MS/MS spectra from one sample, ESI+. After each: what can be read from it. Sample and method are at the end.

Scan(title="S1", prec_mz=165.0543, charge="1+", data=[(67.0542,16,"C5H7+ loss of C4H2O3"),(79.0541,6,"C6H7+ loss of C3H2O3"),(81.0697,27,"C6H9+ loss of C3O3"),(91.0540,12,"C7H7+ loss of C2H2O3"),(93.0697,7,"C7H9+ loss of C2O3"),(95.0489,5,"C6H7O+ loss of C3H2O2"),(95.0853,21),(105.0696,11),(109.0645,13,"C7H9O+ loss of C2O2"),(109.1009,19),(119.0488,16,"C8H7O+ loss of CH2O2"),(119.0852,17),(121.1009,11),(123.0438,7,"C7H7O2+ loss of C2H2O"),(137.0594,17,"C8H9O2+ loss of CO"),(137.0958,8),(142.9666,9),(147.0436,100,"C9H7O2+ loss of H2O"),(147.0798,6),(147.1164,26),(148.0473,6),(165.0542,58,"C9H9O3+ (precursor)")])
Interpretation: The ion is C9H9O3+. Estimated probability 1.00. Elutes at 0.1 min.

Scan(title="S2", prec_mz=143.1064, charge="1+", data=[(55.0181,20,"C3H3O+ loss of C5H12O"),(55.0544,92,"C4H7+ loss of C4H8O2"),(57.0337,16,"C3H5O+ loss of C5H10O"),(57.0700,19,"C4H9+ loss of C4H6O2"),(69.0334,23,"C4H5O+ loss of C4H10O"),(69.0698,83,"C5H9+ loss of C3H6O2"),(71.0491,25,"C4H7O+ loss of C4H8O"),(73.0283,97,"C3H5O2+ loss of C5H10"),(79.0541,27,"C6H7+ loss of C2H8O2"),(81.0697,35,"C6H9+ loss of C2H6O2"),(83.0490,46,"C5H7O+ loss of C3H8O"),(83.0854,71,"C6H11+ loss of C2H4O2"),(85.0282,16,"C4H5O2+ loss of C4H10"),(85.0646,17,"C5H9O+ loss of C3H6O"),(97.0646,46,"C6H9O+ loss of C2H6O"),(97.1010,66,"C7H13+ loss of CH2O2"),(107.0854,26,"C8H11+ loss of 2 H2O"),(116.9716,44),(125.0231,31),(125.0597,20),(125.0959,45,"C8H13O+ loss of H2O"),(143.1063,100,"C8H15O2+ (precursor)")])
Interpretation: Formula only (level 4): ion C8H15O2+; adduct uncertain. Elutes at 0.1 min.

Scan(title="S3", prec_mz=324.2888, charge="1+", data=[(55.0544,6,"C4H7+"),(57.0701,12,"C4H9+"),(62.0601,100,"C2H8NO+"),(67.0542,12,"C5H7+"),(69.0698,14,"C5H9+"),(71.0854,10,"C5H11+"),(81.0698,17,"C6H9+"),(83.0854,12,"C6H11+"),(93.0698,8,"C7H9+"),(95.0853,19,"C7H11+"),(97.1011,9,"C7H13+"),(107.0854,6,"C8H11+"),(109.1010,11,"C8H13+"),(121.1010,8),(135.1165,8,"C10H15+"),(165.0655,24),(247.2413,6,"C18H31+ loss of C2H7NO2"),(259.9920,7),(265.2526,6,"C18H33O+ loss of C2H5NO"),(276.0017,7),(276.9949,40),(324.2892,17,"C20H38NO2+ (precursor)")])
Interpretation: Level 3: NAE 18:2 | C20H37NO2 | [M+H]+. Elutes at 0.1 min.

Scan(title="S4", prec_mz=172.0966, charge="1+", data=[(55.0544,31,"C4H7+"),(57.0701,24,"C4H9+"),(67.0542,17,"C5H7+"),(69.0698,35,"C5H9+"),(71.0854,10,"C5H11+"),(72.0443,14,"C3H6NO+"),(73.0283,8,"C3H5O2+ loss of C5H9NO"),(81.0697,27,"C6H9+ loss of C2H5NO3"),(83.0853,28,"C6H11+ loss of C2H3NO3"),(89.0707,22),(93.0697,8,"C7H9+ loss of CH5NO3"),(95.0853,13,"C7H11+ loss of CH3NO3"),(97.0646,8,"C6H9O+ loss of C2H5NO2"),(97.1010,26,"C7H13+ loss of CHNO3"),(102.0184,25,"C3H4NO3+ loss of C5H10"),(107.0853,12),(109.1010,20),(125.0959,10),(127.0751,9,"C7H11O2+ loss of CH3NO"),(135.1165,9),(143.0852,15),(172.0964,100,"C8H14NO3+ (precursor)")])
Interpretation: The ion is C8H14NO3+. Estimated probability 0.99. Elutes at 0.1 min.

Scan(title="S5", prec_mz=663.4523, charge="1+", data=[(57.0701,13),(72.9195,1),(112.1294,1),(147.1155,1),(327.0769,17,"C18H16O4P+"),(383.1393,40,"C22H24O4P+"),(384.1429,5),(439.2021,72,"C26H32O4P+"),(440.2061,8),(495.2647,100,"C30H40O4P+"),(496.2666,18),(528.3157,2),(551.3284,43,"C34H48O4P+"),(552.3285,8),(607.3887,27,"C38H56O4P+ loss of C4H8"),(608.3940,7),(630.5562,2),(663.4522,9,"C42H64O4P+ (precursor)")])
Interpretation: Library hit: Tris(2,4-di-tert-butylphenyl)phosphate; C42H63O4P; [M+H]+; CC(C)(C)c1ccc(OP(=O)(Oc2ccc(C(C)(C)C)cc2C(C)(C)C)Oc2ccc(C(C)(C)C)cc2C(C)(C)C)c(C(C)(C)C)c1. Class: Organic phosphoric acids and derivatives. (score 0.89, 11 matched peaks). Elutes at 0.1 min.

Scan(title="S6", prec_mz=608.4003, charge="1+", data=[(58.0654,16,"C3H8N+"),(86.0599,10,"C4H8NO+"),(100.1119,16,"C6H14N+"),(114.0548,33,"C5H8NO2+"),(157.0968,41,"C7H13N2O2+"),(175.1076,16,"C7H15N2O3+"),(194.1173,100,"C11H16NO2+"),(212.1283,12,"C11H18NO3+"),(213.1594,6,"C11H21N2O2+"),(271.1660,11),(327.0782,10),(340.2220,5,"C17H30N3O4+"),(368.2554,14),(383.1396,20),(384.1436,5),(439.2016,23),(440.2057,11),(453.3067,64,"C23H41N4O5+"),(481.3026,57),(495.2645,19),(496.2675,11),(608.3991,25,"C31H54N5O7+ (precursor)")])
Interpretation: C31H54N5O7+; most likely C31H53N5O7 as [M+H]+. No structure assigned. Estimated probability 0.97. Elutes at 0.1 min.
Candidates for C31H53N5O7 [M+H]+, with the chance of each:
- 0.07 CCC(C)C1NC(=O)C2CCCN2C(=O)C(C(C)CC)OC(=O)CCNC(=O)C(C)N(C)C(=O)C(C(C)CC)N(C)C1=O
- 0.06 CCC(C)C1N=C(O)C2CCCN2C(=O)C(CC(C)C)OC(=O)CCN=C(O)C(C)N(C)C(=O)C(C(C)CC)N(C)C1=O
- 0.87 not listed

Scan(title="S7", prec_mz=187.0750, charge="1+", data=[(57.0701,34),(67.0542,10,"C5H7+"),(69.0699,11),(81.0698,13),(83.0854,7),(85.0282,17,"C4H5O2+"),(85.0646,6),(88.0214,11),(95.0854,17),(102.0548,21),(102.0912,26),(109.1010,7),(116.9515,6),(119.9750,10),(131.0853,20,"C10H11+ loss of C2O2"),(134.9621,6),(141.0697,8,"C11H9+ loss of CH2O2"),(144.0567,21,"C10H8O+•"),(145.0645,71,"C10H9O+ loss of C2H2O"),(159.0802,59,"C11H11O+ loss of CO"),(169.0641,6,"C12H9O+ loss of H2O"),(187.0749,100,"C12H11O2+ (precursor)")])
Interpretation: The ion is C12H11O2+. Estimated probability 0.99. Elutes at 0.1 min.

Scan(title="S8", prec_mz=102.0912, charge="1+", data=[(55.0545,24,"C4H7+ loss of CH5NO"),(56.0497,22,"C3H6N+ loss of C2H6O"),(56.0578,4),(57.0337,5,"C3H5O+ loss of C2H7N"),(57.0701,44,"C4H9+ loss of CH3NO"),(58.0654,3,"C3H8N+ loss of C2H4O"),(59.0493,8,"C3H7O+ loss of C2H5N"),(59.0605,8),(60.0445,5,"C2H6NO+ loss of C3H6"),(67.0542,3,"C5H7+ loss of H2O + NH3"),(73.0521,3),(74.0599,5,"C3H8NO+ loss of C2H4"),(75.0440,4),(83.0490,12),(84.0443,2),(84.0522,3),(84.0807,15,"C5H10N+ loss of H2O"),(85.0283,20),(85.0646,7,"C5H9O+ loss of NH3"),(87.0677,2),(97.0074,1),(102.0912,100,"C5H12NO+ (precursor)")])
Interpretation: The ion is C5H12NO+. Estimated probability 1.00. Elutes at 0.2 min.

Scan(title="S9", prec_mz=310.2367, charge="1+", data=[(55.0545,7,"C4H7+"),(57.0701,7,"C4H9+"),(67.0542,24,"C5H7+"),(69.0698,11,"C5H9+"),(71.0855,7,"C5H11+"),(79.0541,5,"C6H7+"),(81.0698,24,"C6H9+"),(83.0853,9,"C6H11+"),(93.0697,6,"C7H9+"),(95.0853,13,"C7H11+"),(97.1010,9,"C7H13+"),(99.0804,5,"C6H11O+"),(107.0854,6,"C8H11+"),(109.1010,7,"C8H13+"),(121.1011,6),(123.1165,4,"C9H15+"),(125.0959,4,"C8H13O+"),(135.1165,5,"C10H15+"),(275.2001,4,"C18H27O2+ loss of H2O + NH3"),(292.2266,32,"C18H30NO2+ loss of H2O"),(293.2084,16),(310.2370,100,"C18H32NO3+ (precursor)")])
Interpretation: The ion is C18H32NO3+. Estimated probability 1.00. Elutes at 0.2 min.

Scan(title="S10", prec_mz=371.3144, charge="1+", data=[(55.0545,12,"C4H7+"),(57.0701,28,"C4H9+"),(69.0699,8),(71.0855,33,"C5H11+"),(73.0467,4),(81.0696,5),(83.0490,9,"C5H7O+"),(91.0574,12),(95.0852,6),(97.1009,13),(101.0596,58,"C5H9O2+"),(111.0439,57,"C6H7O2+"),(112.0474,2),(115.0861,2),(123.0799,8),(129.0544,84,"C6H9O3+"),(130.0580,2),(141.0657,5),(147.0649,100,"C6H11O4+"),(148.0685,4),(285.0094,6),(355.0691,4)])
Interpretation: Formula C22H42O4, ion [M+H]+. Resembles Di(2-ethylhexyl) adipate (CCCCC(CC)COC(=O)CCCCC(=O)OCC(CC)CCCC) but not peak for peak; possibly an isomer. Compound class: Lipids and lipid-like molecules > Fatty Acyls. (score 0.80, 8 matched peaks). Elutes at 0.2 min.

Scan(title="S11", prec_mz=203.0700, charge="1+", data=[(57.0709,5),(91.0541,5,"C7H7+"),(95.0852,3),(102.0912,4),(105.0697,6,"C8H9+ loss of C4H2O3"),(119.0853,6,"C9H11+ loss of C3O3"),(121.1008,4),(129.0697,11,"C10H9+ loss of C2H2O3"),(133.0648,6,"C9H9O+ loss of C3H2O2"),(133.1009,7),(144.0804,8),(147.0802,15,"C10H11O+ loss of C2O2"),(147.1165,6),(157.0646,15,"C11H9O+ loss of CH2O2"),(157.1004,4),(160.0511,4),(161.0593,34,"C10H9O2+ loss of C2H2O"),(161.0955,9),(175.0751,36,"C11H11O2+ loss of CO"),(185.0594,100,"C12H9O2+ loss of H2O"),(186.0633,7),(203.0696,62,"C12H11O3+ (precursor)")])
Interpretation: The ion is C12H11O3+. Estimated probability 1.00. Elutes at 0.2 min.

Scan(title="S12", prec_mz=230.1019, charge="1+", data=[(55.0545,15,"C4H7+"),(57.0337,15,"C3H5O+"),(57.0701,57,"C4H9+"),(67.0542,61,"C5H7+"),(69.0699,29,"C5H9+"),(71.0855,27,"C5H11+"),(81.0697,27,"C6H9+"),(83.0854,17,"C6H11+"),(85.1011,14,"C6H13+"),(89.0595,23,"C4H9O2+"),(93.0696,16,"C7H9+"),(95.0854,25,"C7H11+"),(109.1010,100,"C8H13+"),(147.1165,15),(168.0657,19,"C8H10NO3+ loss of C2H6O2"),(170.0812,20,"C8H12NO3+ loss of C2H4O2"),(173.1168,28),(175.0749,17),(196.0963,15),(201.0907,22),(203.0694,30),(213.0921,15)])
Interpretation: The ion is C10H16NO5+. Estimated probability 0.97. Elutes at 0.2 min.

Scan(title="S13", prec_mz=411.3256, charge="1+", data=[(57.0702,22,"C4H9+"),(69.0699,100,"C5H9+"),(81.0697,36,"C6H9+"),(83.0853,38,"C6H11+"),(93.0698,13,"C7H9+"),(95.0854,21,"C7H11+"),(97.0647,16,"C6H9O+"),(97.1009,13,"C7H13+"),(107.0853,16,"C8H11+"),(109.1012,20,"C8H13+"),(121.1009,14),(135.1168,15,"C10H15+"),(145.1008,19,"C11H13+"),(147.1164,15,"C11H15+"),(159.1168,23,"C12H15+"),(182.1176,26),(191.1064,13,"C12H15O2+"),(213.1633,13,"C16H21+"),(214.1070,34),(269.1895,21,"C19H25O+"),(394.2731,13),(411.3205,43,"C28H43O2+ (precursor)")])
Interpretation: The ion is C28H43O2+. Likely class: Steroids and steroid derivatives. Estimated probability 0.93. Elutes at 0.2 min.

Scan(title="S14", prec_mz=147.0762, charge="1+", data=[(56.0497,1,"C3H6N+ loss of C2H5NO3"),(72.0808,1),(84.0443,100,"C4H6NO+ loss of CH5NO2"),(84.0806,30),(85.0283,1,"C4H5O2+ loss of CH6N2O"),(85.0475,2),(85.0839,1),(86.0598,1),(87.0439,4),(91.0541,1),(101.0709,5,"C4H9N2O+ loss of CH2O2"),(102.0548,21,"C4H8NO2+ loss of CH3NO"),(130.0497,71,"C5H8NO3+ loss of NH3"),(130.0860,15),(131.0532,3),(147.0768,4,"C5H11N2O3+ (precursor)")])
Interpretation: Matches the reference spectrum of Glutamine. Formula C5H10N2O3, ion [M+H]+, structure NC(=O)CCC(N)C(=O)O. Isomers are not excluded. (Organic acids and derivatives > Carboxylic acids and derivatives). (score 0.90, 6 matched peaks). Elutes at 0.3 min.

Scan(title="S15", prec_mz=216.1956, charge="1+", data=[(57.0700,1),(76.0756,22,"C3H10NO+"),(84.0806,1),(85.0646,2,"C5H9O+"),(102.0911,1),(116.0705,1),(116.1068,40,"C6H14NO+"),(117.1101,1),(123.1166,2,"C9H15+ loss of C3H11NO2"),(139.0724,4),(140.0774,1),(151.0724,2),(152.0773,1),(160.1329,1),(216.1954,100,"C12H26NO2+ (precursor)")])
Interpretation: C12H26NO2+; most likely C12H25NO2 as [M+H]+. No structure assigned. Estimated probability 0.99. Elutes at 0.3 min.
Candidates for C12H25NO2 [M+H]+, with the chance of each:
- 0.30 1-(2-hydroxypropyl)-2,2,6,6-tetramethylpiperidin-4-ol, CC(O)CN1C(C)(C)CC(O)CC1(C)C
- 0.08 1-(3-hydroxypropyl)-2,2,6,6-tetramethylpiperidin-4-ol, CC1(C)CC(O)CC(C)(C)N1CCCO (in silico)
- 0.04 1-(2-methoxyethyl)-2,2,6,6-tetramethylpiperidin-4-ol, COCCN1C(C)(C)CC(O)CC1(C)C
- 0.58 not listed

Scan(title="S16", prec_mz=192.1593, charge="1+", data=[(59.0493,3,"C3H7O+"),(73.0283,3,"C3H5O2+"),(98.0963,16,"C6H12N+ loss of C3H10O3"),(98.9752,2),(101.0070,1),(107.9596,11),(110.0125,3),(114.0912,2),(116.1068,8,"C6H14NO+ loss of C3H8O2"),(119.0175,5),(128.0231,6),(134.0598,2),(137.0282,2),(140.0019,1),(149.0279,2),(151.9494,3),(156.1380,15,"C9H18NO+ loss of 2 H2O"),(169.9599,3),(174.0547,3),(174.1486,62,"C9H20NO2+ loss of H2O"),(175.1521,4),(192.1591,100,"C9H22NO3+ (precursor)")])
Interpretation: C9H22NO3+; most likely C9H21NO3 as [M+H]+. No structure assigned. Estimated probability 0.99. Elutes at 0.3 min.
Candidates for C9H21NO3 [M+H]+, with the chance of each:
- 0.41 Triisopropanolamine, CC(O)CN(CC(C)O)CC(C)O
- 0.05 1-[2-hydroxypropan-2-yl(1-hydroxypropyl)amino]propan-1-ol, CCC(O)N(C(O)CC)C(C)(C)O
- 0.54 not listed

Scan(title="S17", prec_mz=162.1122, charge="1+", data=[(60.0809,14,"C3H10N+"),(70.0651,7,"C4H8N+ loss of C3H8O3"),(84.0443,5,"C4H6NO+ loss of C3H10O2"),(84.9596,5),(85.0283,7,"C4H5O2+ loss of C3H11NO"),(102.0548,6,"C4H8NO2+ loss of C3H8O"),(102.0912,4,"C5H12NO+ loss of C2H4O2"),(103.0388,18,"C4H7O3+ loss of C3H9N"),(105.0697,3),(107.0489,4),(110.0123,3),(111.0231,4),(116.0705,6,"C5H10NO2+ loss of C2H6O"),(117.0695,3),(119.0176,3),(120.0654,3,"C4H10NO3+ loss of C3H6"),(120.0806,4),(135.0439,6),(140.0296,4),(144.0652,10),(148.0183,3),(162.1121,100,"C7H16NO3+ (precursor)")])
Interpretation: The ion is C7H16NO3+. Likely class: Organonitrogen compounds. Estimated probability 0.99. Elutes at 0.3 min.

Scan(title="S18", prec_mz=152.0703, charge="1+", data=[(67.0542,7,"C5H7+ loss of C3H3NO2"),(79.0541,12,"C6H7+ loss of C2H3NO2"),(81.0333,5,"C5H5O+ loss of C3H5NO"),(81.0697,7,"C6H9+ loss of C2HNO2"),(83.0490,19,"C5H7O+ loss of C3H3NO"),(84.0555,7),(93.0697,11,"C7H9+ loss of CHNO2"),(95.0489,7,"C6H7O+ loss of C2H3NO"),(95.0854,5),(105.0696,6),(107.0489,5,"C7H7O+ loss of CH3NO"),(107.0853,13),(110.0598,100,"C6H8NO+ loss of C2H2O"),(111.0438,14,"C6H7O2+ loss of C2H3N"),(111.0801,9),(111.9681,7),(120.0441,9,"C7H6NO+ loss of CH4O"),(125.0595,9,"C7H9O2+ loss of HCN"),(134.0598,20,"C8H8NO+ loss of H2O"),(135.0438,6,"C8H7O2+ loss of NH3"),(135.0801,8),(152.0703,33,"C8H10NO2+ (precursor)")])
Interpretation: The ion is C8H10NO2+. Estimated probability 1.00. Elutes at 0.3 min.

Scan(title="S19", prec_mz=297.2418, charge="1+", data=[(57.0701,22,"C4H9+"),(67.0542,52,"C5H7+"),(69.0699,36,"C5H9+"),(71.0855,68,"C5H11+"),(81.0698,92,"C6H9+"),(83.0854,33,"C6H11+"),(93.0698,27,"C7H9+"),(95.0854,85,"C7H11+"),(97.1011,40,"C7H13+"),(99.0803,67,"C6H11O+"),(107.0853,33,"C8H11+"),(109.1011,51,"C8H13+"),(121.1011,37),(123.1167,26,"C9H15+"),(125.0958,25,"C8H13O+"),(135.1166,40,"C10H15+"),(136.0620,21),(136.0754,38),(147.1167,30,"C11H15+"),(183.1380,21,"C11H19O2+"),(261.2215,28,"C18H29O+ loss of 2 H2O"),(279.2314,100,"C18H31O2+ loss of H2O")])
Interpretation: The ion is C18H33O3+. Estimated probability 1.00. Elutes at 0.4 min.

Scan(title="S20", prec_mz=196.0966, charge="1+", data=[(69.0699,3,"C5H9+"),(81.0698,20,"C6H9+"),(95.0854,3,"C7H11+"),(105.0698,4,"C8H9+ loss of C2H5NO3"),(109.0647,21,"C7H9O+ loss of C3H5NO2"),(112.0755,5,"C6H10NO+ loss of C4H4O2"),(113.9635,4),(122.0962,4,"C8H12N+ loss of C2H2O3"),(128.0339,3,"C5H6NO3+ loss of C5H8"),(133.0646,6,"C9H9O+ loss of CH5NO2"),(135.0439,15,"C8H7O2+ loss of C2H7NO"),(136.0390,3,"C7H6NO2+ loss of C3H8O"),(137.0595,53,"C8H9O2+ loss of C2H5NO"),(140.0340,4,"C6H6NO3+ loss of C4H8"),(144.9971,3),(150.0911,7,"C9H12NO+ loss of CH2O2"),(151.0752,7,"C9H11O2+ loss of CH3NO"),(153.0907,3,"C9H13O2+ loss of HNCO"),(172.9917,6),(178.0859,25,"C10H12NO2+ loss of H2O"),(179.0700,5,"C10H11O3+ loss of NH3"),(196.0966,100,"C10H14NO3+ (precursor)")])
Interpretation: The ion is C10H14NO3+. Estimated probability 1.00. Elutes at 0.4 min.

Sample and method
Organism or sample type: Alternaria
MS platform: Q Exactive
Time: 3 weeks
Extract: ethyl acetate
Method: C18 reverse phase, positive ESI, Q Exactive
Material: fungal culture extract
Data set: Chemical and Genetic Fungal Diversity
